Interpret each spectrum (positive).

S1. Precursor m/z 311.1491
97.0645 = 0.050 <C6H9O+> | 187.1112 = 0.085 <C13H15O+> | 191.1066 = 0.086 <C12H15O2+> | 205.1218 = 0.245 <C13H17O2+> | 215.1063 = 0.108 <C14H15O2+ (C2H8O4 lost)> | 229.1229 = 0.052 | 233.1166 = 0.811 <C14H17O3+ (C2H6O3 lost)> | 237.1275 = 0.051 | 247.1305 = 0.079 | 249.1079 = 0.061 | 251.1064 = 0.052 | 251.1232 = 0.152 | 251.1437 = 0.076 | 261.1107 = 0.130 <C15H17O4+ (CH6O2 lost)> | 265.1220 = 0.094 | 265.1423 = 1.000 <C15H21O4+ (CH2O2 lost)> | 266.0936 = 0.067 | 269.1529 = 0.067 | 279.1181 = 0.086 | 283.1306 = 0.100 | 283.1693 = 0.083 | 293.1333 = 0.062.
Call: Ion C16H23O6+, likely [M+H]+ of C16H22O6; structure open. RT 5.5 min.

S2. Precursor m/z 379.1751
241.1212 = 0.061 <C16H17O2+> | 255.1378 = 0.077 <C17H19O2+> | 269.1528 = 0.071 <C18H21O2+> | 273.1102 = 0.059 <C16H17O4+> | 273.1469 = 0.068 <C17H21O3+> | 287.1265 = 0.056 <C17H19O4+ (C3H8O3 lost)> | 287.1624 = 0.060 <C18H23O3+ (C2H4O4 lost)> | 297.1472 = 0.086 <C19H21O3+ (CH6O4 lost)> | 301.1064 = 0.058 <C17H17O5+ (C3H10O2 lost)> | 301.1421 = 0.100 <C18H21O4+ (C2H6O3 lost)> | 315.1226 = 0.058 <C18H19O5+ (C2H8O2 lost)> | 315.1578 = 0.143 <C19H23O4+ (CH2O2 + H2O lost)> | 319.1550 = 0.073 | 333.1354 = 0.088 | 333.1681 = 0.120 <C19H25O5+ (CH2O2 lost)> | 335.1455 = 0.066 | 343.1528 = 0.134 <C20H23O5+ (2 H2O lost)> | 347.1131 = 0.073 | 347.1536 = 0.066 | 361.1307 = 0.109 | 361.1635 = 0.203 <C20H25O6+ (H2O lost)> | 379.1727 = 1.000 <C20H27O7+ (precursor)>.
Call: Ion C20H27O7+, likely [M+H]+ of C20H26O7; structure open. RT 5.0 min.

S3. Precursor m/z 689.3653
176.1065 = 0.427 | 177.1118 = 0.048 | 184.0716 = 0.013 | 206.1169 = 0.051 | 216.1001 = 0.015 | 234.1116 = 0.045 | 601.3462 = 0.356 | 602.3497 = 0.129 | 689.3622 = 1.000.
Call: No annotation. RT 5.5 min.

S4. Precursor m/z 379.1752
241.1231 = 0.056 | 255.1369 = 0.055 <C17H19O2+> | 259.1319 = 0.053 <C16H19O3+> | 269.1534 = 0.046 <C18H21O2+> | 273.1476 = 0.062 <C17H21O3+> | 283.1325 = 0.061 <C18H19O3+ (C2H8O4 lost)> | 287.1279 = 0.048 | 287.1622 = 0.054 <C18H23O3+ (C2H4O4 lost)> | 297.1485 = 0.056 <C19H21O3+ (CH6O4 lost)> | 301.1438 = 0.095 | 315.0815 = 0.073 | 315.1588 = 0.128 <C19H23O4+ (CH2O2 + H2O lost)> | 319.1544 = 0.069 | 333.1338 = 0.046 | 333.1695 = 0.125 <C19H25O5+ (CH2O2 lost)> | 335.3045 = 0.071 | 343.1536 = 0.111 <C20H23O5+ (2 H2O lost)> | 347.1094 = 0.105 | 347.1489 = 0.049 <C19H23O6+ (CH4O lost)> | 361.1265 = 0.082 | 361.1644 = 0.193 <C20H25O6+ (H2O lost)> | 379.1717 = 1.000 <C20H27O7+ (precursor)>.
Call: Ion C20H27O7+, likely [M+H]+ of C20H26O7; structure open. RT 5.5 min.

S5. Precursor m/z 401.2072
74.0598 = 0.038 <C3H8NO+> | 135.0802 = 0.064 <C9H11O+> | 161.0958 = 0.051 <C11H13O+> | 173.0959 = 0.119 <C12H13O+> | 234.1122 = 0.771 <C13H16NO3+> | 235.1155 = 0.090 | 401.2061 = 1.000 <C22H29N2O5+ (precursor)>.
Call: Ion C22H29N2O5+, likely [M+H]+ of C22H28N2O5; structure open. RT 5.2 min.
Possible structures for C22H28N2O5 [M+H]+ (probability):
- CC(Cc1ccc(OCC2CNC(=O)O2)cc1)NCC(O)COc1ccccc1 (in silico): 0.20
- something else: 0.80

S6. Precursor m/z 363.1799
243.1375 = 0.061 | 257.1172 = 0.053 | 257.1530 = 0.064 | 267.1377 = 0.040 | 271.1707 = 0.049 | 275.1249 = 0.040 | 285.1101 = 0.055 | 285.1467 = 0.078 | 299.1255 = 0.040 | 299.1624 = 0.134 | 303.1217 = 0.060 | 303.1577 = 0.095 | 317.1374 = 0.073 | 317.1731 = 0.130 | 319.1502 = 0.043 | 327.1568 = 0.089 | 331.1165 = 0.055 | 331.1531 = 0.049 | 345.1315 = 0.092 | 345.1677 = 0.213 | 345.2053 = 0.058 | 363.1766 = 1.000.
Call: No confident match or formula. RT 6.0 min.

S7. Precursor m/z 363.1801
180.1381 = 0.074 | 181.1409 = 0.062 | 229.1218 = 0.051 <C15H17O2+> | 243.1372 = 0.056 <C16H19O2+> | 257.1159 = 0.053 <C16H17O3+> | 257.1525 = 0.052 <C17H21O2+> | 271.1312 = 0.053 <C17H19O3+ (C3H8O3 lost)> | 271.1685 = 0.051 <C18H23O2+ (C2H4O4 lost)> | 281.1530 = 0.053 <C19H21O2+ (CH6O4 lost)> | 285.1474 = 0.098 <C18H21O3+ (C2H6O3 lost)> | 299.1275 = 0.058 <C18H19O4+ (C2H8O2 lost)> | 299.1629 = 0.135 <C19H23O3+ (CH2O2 + H2O lost)> | 303.1207 = 0.073 <C17H19O5+ (C3H8O lost)> | 303.1568 = 0.089 <C18H23O4+ (C2H4O2 lost)> | 317.1377 = 0.093 <C18H21O5+ (C2H6O lost)> | 317.1733 = 0.148 <C19H25O4+ (CH2O2 lost)> | 319.1524 = 0.050 <C18H23O5+ (C2H4O lost)> | 327.1573 = 0.109 <C20H23O4+ (2 H2O lost)> | 331.1155 = 0.076 | 345.1315 = 0.111 | 345.1680 = 0.218 <C20H25O5+ (H2O lost)> | 363.1778 = 1.000 <C20H27O6+ (precursor)>.
Call: Ion C20H27O6+, likely [M+H]+ of C20H26O6; structure open. RT 5.8 min.

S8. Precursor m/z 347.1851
183.1164 = 0.060 <C14H15+> | 227.1063 = 0.052 <C15H15O2+> | 231.1011 = 0.061 <C14H15O3+> | 239.1787 = 0.073 <C18H23+> | 241.1216 = 0.061 <C16H17O2+> | 245.1156 = 0.052 <C15H17O3+> | 255.1375 = 0.066 <C17H19O2+ (C3H8O3 lost)> | 255.1737 = 0.212 <C18H23O+ (C2H4O4 lost)> | 257.1898 = 0.076 <C18H25O+ (C2H2O4 lost)> | 269.1156 = 0.059 <C17H17O3+ (C3H10O2 lost)> | 269.1525 = 0.057 <C18H21O2+ (C2H6O3 lost)> | 283.1330 = 0.065 | 283.1684 = 0.222 <C19H23O2+ (CH2O2 + H2O lost)> | 287.1271 = 0.070 <C17H19O4+ (C3H8O lost)> | 287.1613 = 0.079 | 301.1433 = 0.116 <C18H21O4+ (C2H6O lost)> | 301.1789 = 0.291 <C19H25O3+ (CH2O2 lost)> | 311.1632 = 0.083 <C20H23O3+ (2 H2O lost)> | 315.1264 = 0.066 | 329.1385 = 0.107 | 329.1736 = 0.229 <C20H25O4+ (H2O lost)> | 347.1836 = 1.000 <C20H27O5+ (precursor)>.
Call: Ion formula C20H27O5+; adduct and structure open. RT 6.0 min.

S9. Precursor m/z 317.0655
257.1509 = 0.005 | 271.1310 = 0.007 | 271.1685 = 0.007 | 299.1303 = 0.006 | 299.1656 = 0.009 | 302.0414 = 0.169 <C15H10O7+•> | 303.0447 = 0.011 | 317.0648 = 1.000 <C16H13O7+ (precursor)>.
Call: Ion formula C16H13O7+; adduct and structure open. RT 5.6 min.

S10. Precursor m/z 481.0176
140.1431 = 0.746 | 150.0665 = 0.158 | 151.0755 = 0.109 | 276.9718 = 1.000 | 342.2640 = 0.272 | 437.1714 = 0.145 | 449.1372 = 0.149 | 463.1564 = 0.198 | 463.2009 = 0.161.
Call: No confident match or formula. RT 5.1 min.

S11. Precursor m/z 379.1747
215.1056 = 0.042 <C14H15O2+> | 227.1413 = 0.039 <C16H19O+> | 255.1372 = 0.066 <C17H19O2+> | 259.1315 = 0.048 <C16H19O3+> | 269.1530 = 0.054 <C18H21O2+> | 271.1678 = 0.039 <C18H23O2+> | 273.1479 = 0.081 <C17H21O3+> | 283.1327 = 0.067 <C18H19O3+ (C2H8O4 lost)> | 287.1635 = 0.055 <C18H23O3+ (C2H4O4 lost)> | 297.1488 = 0.069 | 301.1438 = 0.105 | 315.1588 = 0.137 <C19H23O4+ (CH2O2 + H2O lost)> | 317.1711 = 0.041 | 319.1188 = 0.039 | 319.1548 = 0.083 | 333.1700 = 0.103 | 343.1538 = 0.082 <C20H23O5+ (2 H2O lost)> | 347.1112 = 0.047 | 347.1445 = 0.058 | 361.1260 = 0.056 | 361.1645 = 0.183 <C20H25O6+ (H2O lost)> | 379.1717 = 1.000 <C20H27O7+ (precursor)>.
Call: Ion C20H27O7+, likely [M+H]+ of C20H26O7; structure open. RT 5.6 min.

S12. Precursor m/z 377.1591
229.1216 = 0.044 <C15H17O2+> | 243.1014 = 0.043 <C15H15O3+> | 243.1370 = 0.046 <C16H19O2+> | 253.1195 = 0.055 | 257.1161 = 0.045 <C16H17O3+> | 269.1522 = 0.040 <C18H21O2+> | 271.1334 = 0.070 | 285.1136 = 0.041 | 285.1465 = 0.070 <C18H21O3+ (C2H4O4 lost)> | 299.1272 = 0.069 <C18H19O4+ (C2H6O3 lost)> | 313.1425 = 0.125 <C19H21O4+ (CH2O2 + H2O lost)> | 313.1777 = 0.045 | 315.1580 = 0.042 <C19H23O4+ (CH2O3 lost)> | 317.1391 = 0.077 | 331.1536 = 0.152 <C19H23O5+ (CH2O2 lost)> | 341.1368 = 0.066 <C20H21O5+ (2 H2O lost)> | 341.1741 = 0.045 | 345.1368 = 0.062 | 359.1106 = 0.043 | 359.1481 = 0.187 <C20H23O6+ (H2O lost)> | 359.1861 = 0.066 | 377.1569 = 1.000 <C20H25O7+ (precursor)>.
Call: Ion C20H25O7+, likely [M+H]+ of C20H24O7; structure open. RT 5.1 min.

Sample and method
Source given for the study: environmental samples
Mass spectrometer: LTQ Orbitrap Elite
Sample: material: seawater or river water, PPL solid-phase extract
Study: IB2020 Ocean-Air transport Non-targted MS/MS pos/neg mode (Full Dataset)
